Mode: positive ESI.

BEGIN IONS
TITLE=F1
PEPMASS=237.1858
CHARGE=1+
57.071 66 C4H9+
67.055 19 C5H7+
69.071 18 C5H9+
79.055 9 C6H7+
81.071 33 C6H9+
83.087 25 C6H11+
93.071 8 C7H9+
95.050 17 C6H7O+
95.086 52 C7H11+
97.066 7 C6H9O+
97.102 8 C7H13+
107.086 18 C8H11+
109.102 33 C8H13+
111.081 6 C7H11O+
119.086 23 C9H11+
121.102 37 C9H13+
123.081 14 C8H11O+
123.118 16 C9H15+
131.086 18
135.081 9 C9H11O+
135.117 17 C10H15+
137.097 66 C9H13O+
145.102 18
149.133 8 C11H17+ loss of C4H8O2
159.117 15 C12H15+ loss of C3H10O2
163.076 7
173.133 8 C13H17+ loss of C2H8O2
177.128 100 C12H17O+ loss of C3H8O
179.108 15 C11H15O2+ loss of C4H10
191.144 14 C13H19O+ loss of C2H6O
193.160 15 C13H21O+ loss of C2H4O
201.165 46 C15H21+ loss of 2 H2O
219.139 36
219.175 32 C15H23O+ loss of H2O
219.211 14
237.185 54 C15H25O2+ (precursor)
END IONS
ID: Ion formula C15H25O2+; adduct and structure open. (p = 1.00). Eluted at 1169 s.

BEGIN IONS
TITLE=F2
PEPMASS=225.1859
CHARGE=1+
55.055 6 C4H7+
57.071 22 C4H9+
67.055 30 C5H7+
69.071 26 C5H9+
71.087 5 C5H11+
81.071 68 C6H9+
83.086 31 C6H11+
93.071 4 C7H9+
95.086 100 C7H11+
97.102 37 C7H13+
107.086 7 C8H11+
109.102 91 C8H13+
111.117 6 C8H15+
117.980 7
119.086 13 C9H11+
121.102 7 C9H13+
123.081 7 C8H11O+
123.117 62 C9H15+
133.102 14
137.097 18 C9H13O+ loss of C5H12O
137.133 15 C10H17+ loss of C4H8O2
141.091 5 C8H13O2+ loss of C6H12
143.959 8
147.117 5 C11H15+ loss of C3H10O2
149.133 14 C11H17+ loss of C3H8O2
151.112 5
161.097 12
161.970 12
165.092 6
169.087 34
179.107 4
179.181 32 C13H23+ loss of CH2O2
189.165 41 C14H21+ loss of 2 H2O
207.065 7
207.175 41 C14H23O+ loss of H2O
225.185 18 C14H25O2+ (precursor)
END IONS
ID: Ion formula C14H25O2+; adduct and structure open. (p = 1.00). Eluted at 1169 s.

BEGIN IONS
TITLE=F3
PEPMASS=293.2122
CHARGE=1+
67.055 22 C5H7+
69.071 21 C5H9+
79.055 15 C6H7+
81.071 35 C6H9+
83.086 9 C6H11+
91.055 20 C7H7+
93.071 29 C7H9+
95.050 7 C6H7O+
95.086 41 C7H11+
97.102 15 C7H13+
105.071 24 C8H9+
107.086 31 C8H11+
109.066 8 C7H9O+
109.102 23 C8H13+
119.086 28 C9H11+
121.102 30 C9H13+
123.081 9 C8H11O+
131.086 18 C10H11+
133.102 28 C10H13+
135.117 19 C10H15+
145.102 19 C11H13+
147.117 31 C11H15+
149.023 7
149.097 21 C10H13O+
149.133 9 C11H17+
151.112 26 C10H15O+
159.118 19 C12H15+
161.097 7 C11H13O+
163.112 9 C11H15O+
169.035 20
173.133 10 C13H17+
175.150 8 C13H19+
257.191 23 C18H25O+ loss of 2 H2O
275.202 100 C18H27O2+ loss of H2O
276.204 8
293.213 68 C18H29O3+ (precursor)
END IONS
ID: Ion formula C18H29O3+; adduct and structure open. Likely class: Fatty Acyls. (p = 1.00). Eluted at 1170 s.

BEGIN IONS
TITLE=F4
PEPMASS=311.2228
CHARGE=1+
55.055 12 C4H7+
57.071 20 C4H9+
67.055 29 C5H7+
69.071 40 C5H9+
71.087 27 C5H11+
81.071 47 C6H9+
83.086 39 C6H11+
91.055 11 C7H7+
93.071 26 C7H9+
95.086 68 C7H11+
97.102 28 C7H13+
99.082 20 C6H11O+
105.071 10 C8H9+
107.086 37 C8H11+
109.102 37 C8H13+
111.082 21 C7H11O+
113.061 10 C6H9O2+
119.086 18 C9H11+
121.102 34 C9H13+
123.081 44 C8H11O+
123.118 11 C9H15+
125.097 25 C8H13O+
131.087 10 C10H11+
133.102 27 C10H13+
135.118 23 C10H15+
137.097 11 C9H13O+
145.102 19 C11H13+
147.118 28 C11H15+
149.097 22 C10H13O+
149.133 19 C11H17+
159.118 19 C12H15+
161.133 10 C12H17+
163.113 21 C11H15O+
257.192 18 C18H25O+ loss of 3 H2O
275.203 64 C18H27O2+ loss of 2 H2O
293.213 100 C18H29O3+ loss of H2O
END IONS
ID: Ion formula C18H31O4+; adduct and structure open. (p = 1.00). Eluted at 1170 s.

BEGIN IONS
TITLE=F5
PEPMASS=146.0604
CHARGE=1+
60.045 3
89.060 3
91.055 9 C7H7+ loss of C2HNO
116.116 2
118.066 100 C8H8N+ loss of CO
119.070 3
121.967 2
123.965 19
146.061 82 C9H8NO+ (precursor)
END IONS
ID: Ion formula C9H8NO+; adduct and structure open. (p = 1.00). Eluted at 1170 s.

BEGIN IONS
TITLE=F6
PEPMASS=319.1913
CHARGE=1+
57.071 6 C4H9+
69.071 7 C5H9+
81.071 20 C6H9+
83.086 8 C6H11+
93.071 15 C7H9+
95.086 28 C7H11+
97.102 7 C7H13+
105.071 6 C8H9+
107.086 15 C8H11+
109.102 24 C8H13+
121.029 5 C7H5O2+
121.102 13 C9H13+
123.118 5 C9H15+
125.097 14 C8H13O+
131.087 5 C10H11+
135.117 6 C10H15+
137.097 13 C9H13O+
145.102 8 C11H13+
147.117 6 C11H15+
148.075 10
149.097 21 C10H13O+
151.076 14 C9H11O2+
163.076 19 C10H11O2+
165.092 100 C10H13O2+
166.087 16
173.133 6 C13H17+
177.092 19 C11H13O2+
189.091 8 C12H13O2+
191.107 6 C12H15O2+
194.082 14
203.108 34 C13H15O2+
273.186 12 C18H25O2+ loss of CH2O2
283.171 23 C19H23O2+ loss of 2 H2O
301.180 18 C19H25O3+ loss of H2O
301.214 7
319.193 8 C19H27O4+ (precursor)
END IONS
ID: Ion formula C19H27O4+; adduct and structure open. (p = 1.00). Eluted at 1170 s.

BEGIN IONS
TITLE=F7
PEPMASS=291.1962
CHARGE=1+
67.055 7 C5H7+
69.071 5 C5H9+
81.071 6 C6H9+
85.066 4 C5H9O+
95.086 18 C7H11+
105.071 6 C8H9+
107.086 8 C8H11+
109.102 5 C8H13+
117.072 4
119.086 6 C9H11+
121.029 100 C7H5O2+
121.102 6 C9H13+
123.081 5 C8H11O+
131.087 6 C10H11+
133.102 8 C10H13+
145.102 21 C11H13+
147.082 4 C10H11O+
147.117 6 C11H15+
149.133 6 C11H17+
151.025 5
157.102 4 C12H13+
161.097 9 C11H13O+
165.092 7 C10H13O2+
166.087 6
167.056 24
169.035 23
175.113 5 C12H15O+
185.133 5 C14H17+
197.061 39
227.181 5 C17H23+ loss of CH2O2 + H2O
245.191 8 C17H25O+ loss of CH2O2
255.176 6 C18H23O+ loss of 2 H2O
255.210 5
273.187 45 C18H25O2+ loss of H2O
273.214 6
291.197 24 C18H27O3+ (precursor)
END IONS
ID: Ion formula C18H27O3+; adduct and structure open. (p = 0.99). Eluted at 1170 s.

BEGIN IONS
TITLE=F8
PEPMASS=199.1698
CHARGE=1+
55.055 14 C4H7+
57.071 12 C4H9+
67.055 2
69.071 100 C5H9+
71.050 7 C4H7O+
71.086 4
81.071 9 C6H9+
83.086 19 C6H11+
85.066 3
85.102 3
89.061 2
93.071 7 C7H9+
95.050 9 C6H7O+
95.086 8 C7H11+
97.065 4
97.102 14 C7H13+
107.086 8 C8H11+ loss of C4H12O2
109.102 3
111.045 3
111.081 8 C7H11O+ loss of C5H12O
111.118 70 C8H15+ loss of C4H8O2
113.097 2
121.029 3
121.102 8 C9H13+ loss of C3H10O2
123.044 3
123.081 14
123.118 2
135.081 2
139.112 3
140.047 21
141.128 2
155.071 7
163.149 3
181.087 3
181.160 7 C12H21O+ loss of H2O
199.170 9 C12H23O2+ (precursor)
END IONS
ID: Ion formula C12H23O2+; adduct and structure open. (p = 1.00). Eluted at 1171 s.

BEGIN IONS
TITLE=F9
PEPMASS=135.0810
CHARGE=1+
53.040 3
59.050 10 C3H7O+ loss of C6H4
73.030 7
73.066 82
77.040 4 C6H5+ loss of C3H6O
79.055 24 C6H7+ loss of C3H4O
81.071 2
89.061 15
91.055 8 C7H7+ loss of C2H4O
93.071 12 C7H9+ loss of C2H2O
95.050 31 C6H7O+ loss of C3H4
105.046 8
105.071 3
107.050 100 C7H7O+ loss of C2H4
107.086 37 C8H11+ loss of CO
117.092 2
135.081 38 C9H11O+ (precursor)
END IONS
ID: Ion formula C9H11O+; adduct and structure open. (p = 1.00). Eluted at 1171 s.

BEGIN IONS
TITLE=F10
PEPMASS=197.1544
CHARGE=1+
57.071 24 C4H9+
67.055 6 C5H7+
69.071 9 C5H9+
71.050 9 C4H7O+
79.055 6 C6H7+
81.071 35 C6H9+
83.050 8 C5H7O+
83.086 10 C6H11+
85.066 8 C5H9O+
93.071 7 C7H9+
95.086 71 C7H11+
97.066 19 C6H9O+
97.102 8 C7H13+
105.070 7 C8H9+ loss of C4H12O2
107.086 5 C8H11+ loss of C4H10O2
109.065 8 C7H9O+ loss of C5H12O
109.102 37 C8H13+ loss of C4H8O2
119.086 23 C9H11+ loss of C3H10O2
121.102 100 C9H13+ loss of C3H8O2
123.081 66 C8H11O+ loss of C4H10O
123.117 10 C9H15+ loss of C3H6O2
133.102 5 C10H13+ loss of C2H8O2
135.117 5 C10H15+ loss of C2H6O2
137.060 8
137.097 29 C9H13O+ loss of C3H8O
137.133 25 C10H17+ loss of C2H4O2
139.076 9 C8H11O2+ loss of C4H10
139.112 25 C9H15O+ loss of C3H6O
141.092 9 C8H13O2+ loss of C4H8
151.076 10
151.112 7 C10H15O+ loss of C2H6O
161.133 38 C12H17+ loss of 2 H2O
179.071 7
179.108 21
179.143 25 C12H19O+ loss of H2O
197.154 43 C12H21O2+ (precursor)
END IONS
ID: Ion formula C12H21O2+; adduct and structure open. (p = 1.00). Eluted at 1171 s.

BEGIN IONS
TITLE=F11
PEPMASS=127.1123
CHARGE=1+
55.055 5 C4H7+ loss of C4H8O
57.034 11 C3H5O+ loss of C5H10
57.071 18 C4H9+ loss of C4H6O
67.055 34 C5H7+ loss of C3H8O
67.936 2
69.034 5 C4H5O+ loss of C4H10
69.071 25 C5H9+ loss of C3H6O
71.050 18 C4H7O+ loss of C4H8
79.055 12 C6H7+ loss of C2H8O
81.034 5
81.071 68 C6H9+ loss of C2H6O
82.066 3
83.050 12 C5H7O+ loss of C3H8
84.016 3
85.066 23 C5H9O+ loss of C3H6
87.045 3
99.081 3
109.065 25
109.102 100 C8H13+ loss of H2O
127.112 5 C8H15O+ (precursor)
END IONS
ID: Ion formula C8H15O+; adduct and structure open. (p = 1.00). Eluted at 1171 s.

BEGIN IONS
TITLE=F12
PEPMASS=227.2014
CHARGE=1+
55.055 22 C4H7+
57.071 45 C4H9+
67.055 20 C5H7+
69.071 100 C5H9+
71.086 34 C5H11+
79.055 15 C6H7+
81.071 49 C6H9+
83.050 9 C5H7O+
83.086 58 C6H11+
85.065 24 C5H9O+
85.102 21 C6H13+
93.071 29 C7H9+
95.086 77 C7H11+
97.066 28 C6H9O+
97.102 50 C7H13+
99.081 11 C6H11O+
107.086 41 C8H11+
109.102 57 C8H13+
111.081 22 C7H11O+
111.117 22 C8H15+
121.102 73 C9H13+
123.081 20 C8H11O+
123.117 38 C9H15+
125.097 24 C8H13O+
135.117 81
139.112 25 C9H15O+ loss of C5H12O
149.097 13
149.133 37 C11H17+ loss of C3H10O2
151.149 30 C11H19+ loss of C3H8O2
153.128 20 C10H17O+ loss of C4H10O
163.112 12
169.086 10
191.107 11
191.180 62 C14H23+ loss of 2 H2O
209.191 14 C14H25O+ loss of H2O
227.202 16 C14H27O2+ (precursor)
END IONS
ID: Ion formula C14H27O2+; adduct and structure open. (p = 1.00). Eluted at 1172 s.

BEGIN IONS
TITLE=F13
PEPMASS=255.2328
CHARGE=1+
55.055 21 C4H7+
57.071 44 C4H9+
67.055 31 C5H7+
69.071 50 C5H9+
71.050 12 C4H7O+
71.087 24 C5H11+
79.055 19 C6H7+
81.071 70 C6H9+
83.086 43 C6H11+
85.066 15 C5H9O+
85.102 14 C6H13+
93.071 33 C7H9+
95.050 18 C6H7O+
95.086 71 C7H11+
97.065 20 C6H9O+
97.102 41 C7H13+
99.081 14 C6H11O+
107.086 44 C8H11+
109.102 57 C8H13+
111.117 17 C8H15+
121.102 100 C9H13+
123.081 13 C8H11O+
123.117 21 C9H15+
125.097 8 C8H13O+
135.118 48 C10H15+
137.096 21 C9H13O+
139.112 7 C9H15O+
147.118 7
149.133 24
159.118 8
179.107 7
195.139 6
199.077 11
203.180 13 C15H23+ loss of CH8O2
219.211 7 C16H27+ loss of 2 H2O
255.233 16 C16H31O2+ (precursor)
END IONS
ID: Ion formula C16H31O2+; adduct and structure open. (p = 1.00). Eluted at 1172 s.

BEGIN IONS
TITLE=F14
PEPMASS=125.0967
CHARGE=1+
54.035 27
55.019 9 C3H3O+ loss of C5H10
55.055 39 C4H7+ loss of C4H6O
69.035 13 C4H5O+ loss of C4H8
69.071 29 C5H9+ loss of C3H4O
79.055 54 C6H7+ loss of C2H6O
81.071 34 C6H9+ loss of C2H4O
83.050 31 C5H7O+ loss of C3H6
97.029 11
97.065 53 C6H9O+ loss of C2H4
107.050 14
107.086 42 C8H11+ loss of H2O
115.950 6
125.097 100 C8H13O+ (precursor)
END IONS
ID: Ion formula C8H13O+; adduct and structure open. (p = 0.99). Eluted at 1173 s.

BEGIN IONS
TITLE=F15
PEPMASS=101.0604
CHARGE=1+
53.039 2
55.055 92 C4H7+ loss of CH2O2
59.050 29 C3H7O+ loss of C2H2O
59.062 4
60.045 6
83.050 100 C5H7O+ loss of H2O
101.060 30 C5H9O2+ (precursor)
END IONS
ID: Ion formula C5H9O2+; adduct and structure open. Likely class: Lactones. Possibly formed in the source. (p = 1.00). Eluted at 1173 s.

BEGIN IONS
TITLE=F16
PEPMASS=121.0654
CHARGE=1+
53.040 2
67.055 1
77.039 2
79.055 6 C6H7+ loss of C2H2O
84.960 1
91.055 23 C7H7+ loss of CH2O
93.071 50 C7H9+ loss of CO
95.050 16 C6H7O+ loss of C2H2
103.055 31 C8H7+ loss of H2O
104.071 1
105.046 6
105.071 2
121.065 100 C8H9O+ (precursor)
END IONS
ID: Ion formula C8H9O+; adduct and structure open. Likely class: Benzene and substituted derivatives. (p = 1.00). Eluted at 1173 s.

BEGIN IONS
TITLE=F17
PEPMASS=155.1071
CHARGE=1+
55.055 5 C4H7+
57.034 3
57.071 4
67.055 60 C5H7+ loss of C4H8O2
69.071 15 C5H9+ loss of C4H6O2
71.050 17 C4H7O+ loss of C5H8O
72.938 3
79.055 3
81.071 56 C6H9+ loss of C3H6O2
85.066 7 C5H9O+ loss of C4H6O
91.056 3
93.071 20 C7H9+ loss of C2H6O2
94.934 3
95.050 6 C6H7O+ loss of C3H8O
95.086 88 C7H11+ loss of C2H4O2
97.066 22 C6H9O+ loss of C3H6O
98.985 41
109.065 16 C7H9O+ loss of C2H6O
109.102 100 C8H13+ loss of CH2O2
113.060 5 C6H9O2+ loss of C3H6
119.086 13 C9H11+ loss of 2 H2O
127.076 4
137.060 4
137.097 30 C9H13O+ loss of H2O
137.133 15
155.108 25 C9H15O2+ (precursor)
END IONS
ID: Ion C9H15O2+, likely [M+H]+ of C9H14O2; structure open. (p = 0.83). Eluted at 1173 s.

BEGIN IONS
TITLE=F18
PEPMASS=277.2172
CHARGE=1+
55.055 13 C4H7+
57.071 11 C4H9+
67.055 27 C5H7+
69.071 25 C5H9+
79.055 58 C6H7+
81.071 40 C6H9+
83.086 14 C6H11+
91.055 15 C7H7+
93.071 100 C7H9+
95.086 35 C7H11+
97.102 7 C7H13+
105.071 13 C8H9+
107.086 80 C8H11+
109.102 15 C8H13+
117.071 5 C9H9+
119.086 20 C9H11+
121.102 85 C9H13+
123.081 7 C8H11O+
123.118 7 C9H15+
133.102 19 C10H13+
135.118 75 C10H15+
145.101 6 C11H13+
147.118 8 C11H15+
149.133 35 C11H17+
157.103 6
159.118 6 C12H15+
161.097 7 C11H13O+
161.133 7 C12H17+
163.148 5 C12H19+
173.134 18 C13H17+
185.133 6
221.155 5 C14H21O2+ loss of C4H8
235.170 19 C15H23O2+ loss of C3H6
259.207 12 C18H27O+ loss of H2O
263.165 12
277.217 34 C18H29O2+ (precursor)
END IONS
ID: Ion formula C18H29O2+; adduct and structure open. (p = 1.00). Eluted at 1174 s.

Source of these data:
Species: Mus musculus
Mass spectrometer: Q-Exactive
Study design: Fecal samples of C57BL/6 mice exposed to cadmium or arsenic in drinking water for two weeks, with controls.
Sample: medium: drinking water; material: feces; time: 2 weeks exposure; strain: C57BL/6; method: nanoLC Q-Exactive positive DDA
Study: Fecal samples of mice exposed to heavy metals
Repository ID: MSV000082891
